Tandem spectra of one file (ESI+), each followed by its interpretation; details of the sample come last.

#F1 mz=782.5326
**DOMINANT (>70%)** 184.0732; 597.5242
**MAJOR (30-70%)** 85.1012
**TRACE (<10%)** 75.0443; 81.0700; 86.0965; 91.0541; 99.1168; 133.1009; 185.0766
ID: Lipid PS O-37:5 (C43H76NO9P, [M+H]+); chains and positions are not fixed. Estimated probability 0.93. Observed at 8.8 min.
Fragment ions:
75.0443: C3H7O2+
81.0700: C6H9+
85.1012: C6H13+
86.0965: C5H12N+
91.0541: C7H7+
99.1168: C7H15+
133.1009: C10H13+
184.0732: C5H15NO4P+
597.5242: C40H69O3+

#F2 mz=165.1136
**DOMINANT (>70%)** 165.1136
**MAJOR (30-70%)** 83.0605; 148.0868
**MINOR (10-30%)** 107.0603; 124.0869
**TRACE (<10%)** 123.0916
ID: The ion is C8H13N4+. Estimated probability 1.00. Observed at 8.9 min.
Fragment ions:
83.0605: C4H7N2+ (loss of C4H6N2)
107.0603: C6H7N2+ (loss of C2H6N2)
123.0916: C7H11N2+ (loss of CH2N2)
124.0869: C6H10N3+ (loss of C2H3N)
148.0868: C8H10N3+ (loss of NH3)
165.1136: C8H13N4+ (precursor)

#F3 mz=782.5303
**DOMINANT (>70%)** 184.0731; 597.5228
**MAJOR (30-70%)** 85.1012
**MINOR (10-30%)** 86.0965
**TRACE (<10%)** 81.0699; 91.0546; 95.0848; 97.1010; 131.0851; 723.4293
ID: Lipid PS O-37:5 (C43H76NO9P, [M+H]+); chains and positions are not fixed. Estimated probability 0.92. Observed at 8.9 min.
Fragment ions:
81.0699: C6H9+
85.1012: C6H13+
86.0965: C5H12N+
91.0546: C7H7+
95.0848: C7H11+
97.1010: C7H13+
131.0851: C10H11+
184.0731: C5H15NO4P+
597.5228: C40H69O3+

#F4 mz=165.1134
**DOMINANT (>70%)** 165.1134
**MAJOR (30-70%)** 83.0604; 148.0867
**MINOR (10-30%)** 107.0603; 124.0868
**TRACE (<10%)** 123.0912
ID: The ion is C8H13N4+. Estimated probability 1.00. Observed at 9.0 min.
Fragment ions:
83.0604: C4H7N2+ (loss of C4H6N2)
107.0603: C6H7N2+ (loss of C2H6N2)
123.0912: C7H11N2+ (loss of CH2N2)
124.0868: C6H10N3+ (loss of C2H3N)
148.0867: C8H10N3+ (loss of NH3)
165.1134: C8H13N4+ (precursor)

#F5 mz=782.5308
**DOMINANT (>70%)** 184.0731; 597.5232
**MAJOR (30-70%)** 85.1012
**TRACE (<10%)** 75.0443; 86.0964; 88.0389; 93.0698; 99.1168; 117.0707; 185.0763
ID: Lipid PS O-37:5 (C43H76NO9P, [M+H]+); chains and positions are not fixed. Estimated probability 0.92. Observed at 9.0 min.
Fragment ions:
75.0443: C3H7O2+
85.1012: C6H13+
86.0964: C5H12N+
88.0389: C3H6NO2+
93.0698: C7H9+
99.1168: C7H15+
117.0707: C9H9+
184.0731: C5H15NO4P+
597.5232: C40H69O3+

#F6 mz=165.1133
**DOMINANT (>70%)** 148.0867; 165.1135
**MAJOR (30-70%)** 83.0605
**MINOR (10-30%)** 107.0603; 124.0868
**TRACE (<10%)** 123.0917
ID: The ion is C8H13N4+. Estimated probability 1.00. Observed at 9.0 min.
Fragment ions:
83.0605: C4H7N2+ (loss of C4H6N2)
107.0603: C6H7N2+ (loss of C2H6N2)
123.0917: C7H11N2+ (loss of CH2N2)
124.0868: C6H10N3+ (loss of C2H3N)
148.0867: C8H10N3+ (loss of NH3)
165.1135: C8H13N4+ (precursor)

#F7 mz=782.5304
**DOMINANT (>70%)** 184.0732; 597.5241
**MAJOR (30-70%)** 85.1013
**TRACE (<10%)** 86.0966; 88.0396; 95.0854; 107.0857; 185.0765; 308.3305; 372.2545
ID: Lipid PS O-37:5 (C43H76NO9P, [M+H]+); chains and positions are not fixed. Estimated probability 0.91. Observed at 9.1 min.
Fragment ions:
85.1013: C6H13+
86.0966: C5H12N+
88.0396: C3H6NO2+
95.0854: C7H11+
107.0857: C8H11+
184.0732: C5H15NO4P+
308.3305: C21H42N+
597.5241: C40H69O3+

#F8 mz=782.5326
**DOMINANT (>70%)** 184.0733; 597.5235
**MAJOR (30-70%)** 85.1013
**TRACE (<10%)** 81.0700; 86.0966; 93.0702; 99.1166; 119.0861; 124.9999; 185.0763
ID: Lipid PS O-37:5 (C43H76NO9P, [M+H]+); chains and positions are not fixed. Estimated probability 0.93. Observed at 9.1 min.
Fragment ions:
81.0700: C6H9+
85.1013: C6H13+
86.0966: C5H12N+
93.0702: C7H9+
99.1166: C7H15+
119.0861: C9H11+
124.9999: C2H6O4P+
184.0733: C5H15NO4P+
597.5235: C40H69O3+

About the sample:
Organism or sample type: Tunicata
MS platform: 6545 Q-TOF LC/MS
Preparation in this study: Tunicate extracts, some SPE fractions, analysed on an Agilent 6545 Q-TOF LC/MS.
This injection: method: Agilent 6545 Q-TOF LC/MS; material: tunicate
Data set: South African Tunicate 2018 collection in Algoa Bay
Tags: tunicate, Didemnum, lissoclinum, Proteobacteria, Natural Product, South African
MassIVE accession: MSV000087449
